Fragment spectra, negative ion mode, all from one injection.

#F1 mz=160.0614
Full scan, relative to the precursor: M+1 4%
{54.0822, 938}
{59.0134, 1558} <C2H3O2->
{61.9878, 1001}
{72.0450, 1042} <C3H6NO- (C3H4O3 lost)>
{74.0244, 10000} <C2H4NO2- (C4H6O2 lost)>
{89.0081, 821}
{98.0241, 3445} <C4H4NO2- (C2H6O2 lost)>
{110.0544, 847}
{116.0345, 1134} <C4H6NO3- (C2H4O lost)>
Interpretation: The ion is C6H10NO4-. Retention time: 203 s. CE 35.

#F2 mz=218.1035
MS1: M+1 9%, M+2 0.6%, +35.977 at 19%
{59.0134, 506} <C2H3O2- acetate or sugar cross-ring ion>
{71.0135, 1383} <C3H3O2->
{71.0499, 3350} <C4H7O- (piece *C(C)(C)CO)>
{88.0400, 10000} <C3H6NO2->
{99.0446, 1165} <C5H7O2->
{146.0819, 4861} <C6H12NO3- (piece *NC(=O)C(O)C(C)(C)CO)>
{218.1029, 1144} <precursor>
Interpretation: [M-H]- of pantothenic acid (C9H17NO5); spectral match. C(O)(C(=O)NCCC(=O)O)C(C)(C)CO. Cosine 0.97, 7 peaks. Retention time: 199 s. CE 35.

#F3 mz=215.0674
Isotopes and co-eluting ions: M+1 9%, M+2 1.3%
{70.0294, 779} <C3H4NO->
{78.9585, 599}
{82.0295, 7397} <C4H4NO->
{84.0451, 679} <C4H6NO->
{85.0404, 2834} <C3H5N2O->
{97.0403, 453} <C4H5N2O->
{98.0242, 544} <C4H4NO2->
{110.0244, 556} <C5H4NO2->
{112.0272, 887}
{112.0401, 569} <C5H6NO2->
{113.0352, 1132} <C4H5N2O2->
{113.0715, 662} <C5H9N2O->
{124.0398, 535} <C6H6NO2- (C2H5NO3 lost)>
{126.0555, 925} <C6H8NO2- (C2H3NO3 lost)>
{128.0348, 1868} <C5H6NO3- (C3H5NO2 lost)>
{141.0665, 9536} <C6H9N2O2- (C2H2O3 lost)>
{153.0665, 5596} <C7H9N2O2- (CH2O3 lost)>
{167.0456, 493} <C7H7N2O3- (CH4O2 lost)>
{169.0614, 423} <C7H9N2O3- (CH2O2 lost)>
{171.0770, 1061} <C7H11N2O3- (CO2 lost)>
{185.0564, 10000} <C7H9N2O4- (CH2O lost)>
{215.0670, 1179} <precursor>
Interpretation: The ion is C8H11N2O5-. Retention time: 181 s. CE 35.

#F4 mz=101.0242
{57.0342, 784} <C3H5O- (CO2 lost)>
{59.0135, 10000} <C2H3O2- (C2H2O lost)>
{63.9641, 615}
{85.0715, 606}
Interpretation: The ion is C4H5O3-. Retention time: 207 s. CE 35.

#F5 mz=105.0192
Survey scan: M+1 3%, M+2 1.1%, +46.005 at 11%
{59.0135, 10000} <C2H3O2- (CH2O2 lost)>
{75.0084, 1271} <C2H3O3- (CH2O lost)>
{105.0189, 2120} <precursor>
Interpretation: The ion is C3H5O4-. Retention time: 176 s. CE 35.

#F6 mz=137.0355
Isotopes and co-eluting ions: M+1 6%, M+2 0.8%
{66.0346, 1149} <C4H4N- (C2HNO2 lost)>
{93.0454, 10000} <C5H5N2- (CO2 lost)>
Interpretation: Ion C6H5N2O2-, likely [M-H]- of C6H6N2O2; structure open. Retention time: 174 s. CE 35.
Candidates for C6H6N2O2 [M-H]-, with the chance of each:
2-aminonicotinic acid, Nc1ncccc1C(=O)O, p=25%
Urocanic acid, O=C(O)C=Cc1cnc[nH]1, p=11%
4-aminonicotinic acid, Nc1ccncc1C(=O)O, p=5%
other, p=59%

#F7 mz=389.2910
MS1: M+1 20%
{59.0135, 10000} <C2H3O2->
Interpretation: The ion is C21H41O6-. Retention time: 190 s. CE 35.

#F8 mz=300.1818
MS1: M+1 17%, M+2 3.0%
{55.0185, 690} <C3H3O->
{92.9276, 482}
{99.0084, 10000} <C4H3O3->
Interpretation: Ion C15H26NO5-, likely [M-H]- of C15H27NO5; structure open. Retention time: 233 s. CE 35.

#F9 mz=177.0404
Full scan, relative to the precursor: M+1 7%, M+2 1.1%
{59.0135, 504} <C2H3O2- acetate or sugar cross-ring ion>
{85.0291, 430} <C4H5O2- (C2H4O4 lost)>
{87.0084, 10000} <C3H3O3- (C3H6O3 lost)>
{129.0189, 839} <C5H5O4- (CH4O2 lost)>
Interpretation: [M-H]-, C6H10O6, O=C(O)C(=O)CC(O)C(O)CO, 2-keto-3-deoxy-d-gluconic acid [level 2]. Retention time: 177 s. CE 35.

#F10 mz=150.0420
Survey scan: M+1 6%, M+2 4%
{66.0094, 5381}
{78.0093, 544} <C3N3- (C2H4N2O lost)>
{107.0358, 887} <C4H3N4- (HNCO lost)>
{108.0200, 1467} <C4H2N3O- (CH2N2 lost)>
{126.0305, 1699}
{133.0152, 10000}
{150.0417, 2443} <precursor>
Interpretation: C5H5N5O, seen as [M-H]-. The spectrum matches guanine, Nc1nc2nc[nH]c2c(=O)[nH]1 (MSI level 2). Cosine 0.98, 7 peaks. Retention time: 231 s. CE 35.

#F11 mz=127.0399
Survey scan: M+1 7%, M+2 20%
{59.0135, 10000} <C2H3O2- (C4H4O lost)>
{62.0651, 1576}
{63.0680, 1594}
{83.0497, 5693} <C5H7O- (CO2 lost)>
{107.8776, 1709}
Interpretation: The ion is C6H7O3-. Retention time: 177 s. CE 35.

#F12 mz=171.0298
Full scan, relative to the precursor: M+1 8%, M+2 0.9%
{83.0499, 10000} <C5H7O- (C2O4 lost)>
{99.0445, 428} <C5H7O2- (C2O3 lost)>
{127.0396, 5039} <C6H7O3- (CO2 lost)>
{127.0760, 718}
Interpretation: Ion C7H7O5-, likely [M-H]- of C7H8O5; structure open. Retention time: 178 s. CE 35.
Candidates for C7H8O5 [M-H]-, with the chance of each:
2-oxohept-4-enedioate, O=C(O)CC=CCC(=O)C(=O)O, p=14%
2-methylidene-3-oxohexanedioic acid, C=C(C(=O)O)C(=O)CCC(=O)O, p=9%
other, p=77%

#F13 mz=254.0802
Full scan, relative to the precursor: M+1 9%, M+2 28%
{59.0135, 2432} <C2H3O2- acetate or sugar cross-ring ion>
{71.0134, 891} <C3H3O2->
{71.0499, 1864} <C4H7O- (piece *C(C)(C)CO)>
{88.0400, 10000} <C3H6NO2->
{99.0445, 545} <C5H7O2->
{146.0818, 4260} <C6H12NO3- (piece *NC(=O)C(O)C(C)(C)CO)>
{218.1029, 7080} <C9H16NO5- (HCl lost)>
Interpretation: [M+Cl]- of C9H17NO5: pantothenic acid, CC(C)(CO)C(O)C(=O)NCCC(=O)O. Class: Organooxygen compounds. Retention time: 201 s. CE 35.
Candidates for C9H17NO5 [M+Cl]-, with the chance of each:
pantothenic acid, CC(C)(CO)C(O)C(=O)NCCC(=O)O, p=96%
other, p=4%

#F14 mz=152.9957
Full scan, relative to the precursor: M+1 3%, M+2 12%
{78.9587, 10000} <O3P- (C3H6O2 lost)>
{96.9691, 557} <H2O4P- (C3H4O lost)>
{152.9955, 3291} <precursor>
Interpretation: The ion is C3H6O5P-. Retention time: 174 s. CE 35.

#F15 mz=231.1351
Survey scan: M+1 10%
{73.0404, 1691} <C2H5N2O->
{74.0243, 822} <C2H4NO2->
{102.0015, 438}
{130.0869, 8867} <C6H12NO2->
{143.1185, 3452} <C7H15N2O- (C3H4O3 lost)>
{169.0977, 534} <C8H13N2O2- (C2H6O2 lost)>
{187.1084, 10000} <C8H15N2O3- (C2H4O lost)>
{231.1354, 414} <precursor>
Interpretation: Ion C10H19N2O4-, likely [M-H]- of C10H20N2O4; structure open. Retention time: 173 s. CE 35.
Candidates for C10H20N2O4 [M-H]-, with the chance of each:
Threonylleucine, CC(C)CC(NC(=O)C(N)C(C)O)C(=O)O, p=30%
Thr-Ile, CCC(C)C(NC(=O)C(N)C(C)O)C(=O)O, p=20%
other, p=50%

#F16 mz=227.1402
{59.0134, 4911} <C2H3O2->
{82.0656, 3393} <C5H8N->
{82.9626, 1690}
{86.0586, 1732}
{95.9323, 1746}
{114.0557, 10000} <C5H8NO2->
{227.1398, 8560} <precursor>
Interpretation: Ion C11H19N2O3-, likely [M-H]- of C11H20N2O3; structure open. Class: Carboxylic acids and derivatives. Retention time: 180 s. CE 35.
Candidates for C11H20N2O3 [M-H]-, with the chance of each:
H-Ile-Pro-OH, CCC(C)C(N)C(=O)N1CCCC1C(=O)O, p=6%
Leucylproline, CC(C)CC(N)C(=O)N1CCCC1C(=O)O, p=6%
other, p=88%

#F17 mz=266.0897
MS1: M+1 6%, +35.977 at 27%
{51.0393, 415}
{69.0607, 427}
{73.0292, 2167} <C3H5O2->
{92.0248, 491} <C4H2N3->
{108.0198, 956} <C4H2N3O->
{108.9013, 901}
{117.0189, 4155} <C4H5O4->
{126.0306, 568} <C4H4N3O2->
{133.0150, 1729}
{135.0309, 10000} <C5H3N4O->
{143.9483, 452}
{149.9771, 560}
{150.0009, 847}
{150.0095, 440}
{150.0167, 477}
{150.0417, 4907} <C5H4N5O->
{176.0571, 782} <C7H6N5O- (C3H6O3 lost)>
{266.0887, 1768} <precursor>
Interpretation: Ion C10H12N5O4-, likely [M-H]- of C10H13N5O4; structure open. Retention time: 235 s. CE 35.
Candidates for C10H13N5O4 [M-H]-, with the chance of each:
2'-Deoxyguanosine, N=c1nc(O)c2ncn(C3CC(O)C(CO)O3)c2[nH]1, p=8%
NC1C(O)C(CO)OC1n1cnc2c(=O)[nH]cnc21, p=5%
Nc1nc2c(ncn2CC2(CO)OC2CO)c(=O)[nH]1, p=4%
other, p=83%

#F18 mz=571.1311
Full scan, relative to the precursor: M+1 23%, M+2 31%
{135.0308, 2192} <C5H3N4O->
{267.0732, 10000}
{303.0503, 516}
Interpretation: The ion is C20H24ClN8O10-. Another ion of the same compound would help confirm this. Retention time: 216 s. CE 35.

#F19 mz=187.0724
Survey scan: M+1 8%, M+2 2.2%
{58.0295, 10000} <C2H4NO->
{74.0240, 650}
{79.9794, 488}
{84.0447, 567} <C4H6NO->
{89.0239, 551}
{97.0653, 964}
{101.0715, 942} <C4H9N2O- (C3H2O3 lost)>
{104.8934, 447}
{109.0399, 631} <C5H5N2O- (C2H6O3 lost)>
{123.0811, 762}
{125.0668, 747}
{125.0717, 5156} <C6H9N2O- (CH2O3 lost)>
{125.0968, 5020}
{127.0508, 5640} <C5H7N2O2- (C2H4O2 lost)>
{128.0349, 795} <C5H6NO3- (C2H5NO lost)>
{143.1182, 842}
{145.0615, 4377} <C5H9N2O3- (C2H2O lost)>
{149.9730, 461}
{150.0006, 745}
{150.0103, 658}
{169.0614, 1100} <C7H9N2O3- (H2O lost)>
{187.0717, 1334} <precursor>
Interpretation: Formula C7H12N2O4, ion [M-H]-. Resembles Aceglutamide (CC(=O)NC(CCC(N)=O)C(=O)O) but not peak for peak; possibly an isomer. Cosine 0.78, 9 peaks. Retention time: 177 s. CE 35.

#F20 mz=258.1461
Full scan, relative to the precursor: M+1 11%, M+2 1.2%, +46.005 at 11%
{58.0295, 1333} <C2H4NO->
{70.0294, 997} <C3H4NO->
{78.9585, 1097}
{82.0285, 692}
{88.0400, 10000} <C3H6NO2->
{108.9016, 765}
{110.9847, 994}
{127.0505, 1093} <C5H7N2O2->
{129.1027, 1731} <C6H13N2O->
{130.0869, 9238} <C6H12NO2->
{143.1185, 2883} <C7H15N2O->
{169.0978, 1440} <C8H13N2O2- (C3H7NO2 lost)>
{185.0211, 985}
{187.2215, 714}
{190.0144, 637}
{196.1449, 2610} <C10H18N3O- (CH2O3 lost)>
{197.1289, 1710} <C10H17N2O2- (CH3NO2 lost)>
{214.1556, 2010} <C10H20N3O2- (CO2 lost)>
{240.1353, 836} <C11H18N3O3- (H2O lost)>
{258.1454, 9619} <precursor>
Interpretation: The ion is C11H20N3O4-. Retention time: 176 s. CE 35.

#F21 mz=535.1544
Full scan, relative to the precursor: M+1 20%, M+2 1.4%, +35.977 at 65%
{117.0189, 420} <C4H5O4->
{135.0308, 5112} <C5H3N4O->
{267.0731, 10000}
{268.0767, 480}
Interpretation: The ion is C20H23N8O10-. Retention time: 215 s. CE 35.

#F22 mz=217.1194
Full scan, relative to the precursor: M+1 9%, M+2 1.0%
{58.0293, 676} <C2H4NO->
{59.0134, 1232} <C2H3O2->
{73.0402, 881} <C2H5N2O->
{74.0242, 2236} <C2H4NO2->
{80.9262, 592}
{88.0399, 1124} <C3H6NO2->
{112.9931, 571}
{116.0712, 2627} <C5H10NO2->
{126.1496, 544}
{129.1027, 2477} <C6H13N2O- (C3H4O3 lost)>
{130.0869, 5063} <C6H12NO2- (C3H5NO2 lost)>
{143.1185, 3208} <C7H15N2O- (C2H2O3 lost)>
{146.0814, 859} <C6H12NO3- (C3H5NO lost)>
{155.1185, 2091} <C8H15N2O- (CH2O3 lost)>
{156.9437, 571}
{162.1953, 581}
{169.0973, 582} <C8H13N2O2- (CH4O2 lost)>
{173.0928, 4458} <C7H13N2O3- (C2H4O lost)>
{187.1083, 10000} <C8H15N2O3- (CH2O lost)>
{217.1189, 1724} <precursor>
Interpretation: The ion is C9H17N2O4-. Retention time: 176 s. CE 35.

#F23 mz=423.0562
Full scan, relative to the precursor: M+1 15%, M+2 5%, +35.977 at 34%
{59.0134, 429} <C2H3O2->
{73.0292, 2311} <C3H5O2->
{117.0189, 10000} <C4H5O4->
{135.0308, 5063} <C5H3N4O->
{154.9748, 436} <C2H4O6P->
{267.0732, 5127} <C10H11N4O5->
Interpretation: Formula C12H17N4O11P ([M-H]-), rings plus double bonds: 7. No structure assigned. Retention time: 222 s. CE 35.

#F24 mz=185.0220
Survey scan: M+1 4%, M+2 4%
{78.9587, 10000} <O3P->
{110.9849, 5952} <CH4O4P- (C3H6O2 lost)>
{185.0216, 1170} <precursor>
Interpretation: The ion is C4H10O6P-. Retention time: 176 s. CE 35.

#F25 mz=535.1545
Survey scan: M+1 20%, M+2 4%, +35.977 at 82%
{135.0308, 5312} <C5H3N4O->
{267.0731, 10000}
Interpretation: The ion is C20H23N8O10-. Retention time: 188 s. CE 35.

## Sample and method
Sample origin: Vibrio cholerae
Mass spectrometer: Thermo Fusion Orbitrap
Run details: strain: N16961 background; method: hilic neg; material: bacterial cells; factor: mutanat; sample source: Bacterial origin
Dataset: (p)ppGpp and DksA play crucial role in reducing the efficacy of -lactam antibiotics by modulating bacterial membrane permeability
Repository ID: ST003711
